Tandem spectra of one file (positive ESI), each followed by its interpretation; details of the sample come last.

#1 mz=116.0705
57.9187:235;58.0654:348;70.0288:676 "C3H4NO+ (C2H6O lost)";70.0653:9937 "C4H8N+ (CH2O2 lost)";71.0129:9951 "C3H3O2+ (C2H7N lost)";83.0685:257;88.0394:10000 "C3H6NO2+ (C2H4 lost)";116.0707:3066 "C5H10NO2+ (precursor)"
Result: Likely formula C5H9NO2 ([M+H]+, ion C5H10NO2+). Eluted at 1886 s. CE 53.

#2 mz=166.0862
52.0800:381;79.0546:407 "C6H7+ (piece *c1ccccc1)";91.0543:453 "C7H7+ benzyl/tropylium";93.0700:518 "C7H9+ (piece *Cc1ccccc1)";93.9575:479;95.0495:721 "C6H7O+ (C3H5NO lost)";99.9826:469;103.0542:2974 "C8H7+ (CH5NO2 lost)";120.0809:10000 "C8H10N+ phenylalanine immonium"
Result: Level 2: Phenylalanine | C9H11NO2 | [M+H]+ | NC(Cc1ccccc1)C(=O)O. Class: Organic acids and derivatives > Carboxylic acids and derivatives. Eluted at 1890 s. CE 53.

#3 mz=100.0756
56.0500:445 "C3H6N+ (C2H4O lost)";58.0654:1010 "C3H8N+ (C2H2O lost)";60.0446:452 "C2H6NO+ (C3H4 lost)";61.0399:7178;70.0653:654 "C4H8N+ (CH2O lost)";72.0446:3215 "C3H6NO+ (C2H4 lost)";87.0680:10000
Result: Composition C5H10NO+; not identified further. Eluted at 1890 s. CE 53.

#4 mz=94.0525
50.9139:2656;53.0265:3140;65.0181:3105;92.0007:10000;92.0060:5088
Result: Unassigned. Eluted at 1890 s. CE 53.

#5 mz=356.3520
70.0651:1011 "C4H8N+";72.0809:7339 "C4H10N+";84.8966:584;90.0914:2338 "C4H12NO+";159.9456:649;174.1249:638;336.3089:815;339.1816:629;356.3524:10000 "C22H46NO2+ (precursor)"
Result: Likely formula C22H45NO2 ([M+H]+, ion C22H46NO2+). Class: Fatty Acyls. Eluted at 1890 s. CE 53.
Possible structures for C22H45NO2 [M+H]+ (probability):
2-(dimethylamino)ethyl octadecanoate, CCCCCCCCCCCCCCCCCC(=O)OCCN(C)C 28%
1-(dimethylamino)ethyl octadecanoate, CCCCCCCCCCCCCCCCCC(=O)OC(C)N(C)C 4%
none of these 68%

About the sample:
Organism or sample type: Mus musculus
Instrument: Thermo Q Exactive Orbitrap
Treatment: intracerebroventricular leptin
Material: duodenum intestinal content
Time: 4 h after injection
Dose: 3 µg per mouse
This injection: chromatography: HILIC; Merck SeQuant ZIC-HILIC (150 x 2.1 mm, 5 µm); treatment group: Leptin
Dataset: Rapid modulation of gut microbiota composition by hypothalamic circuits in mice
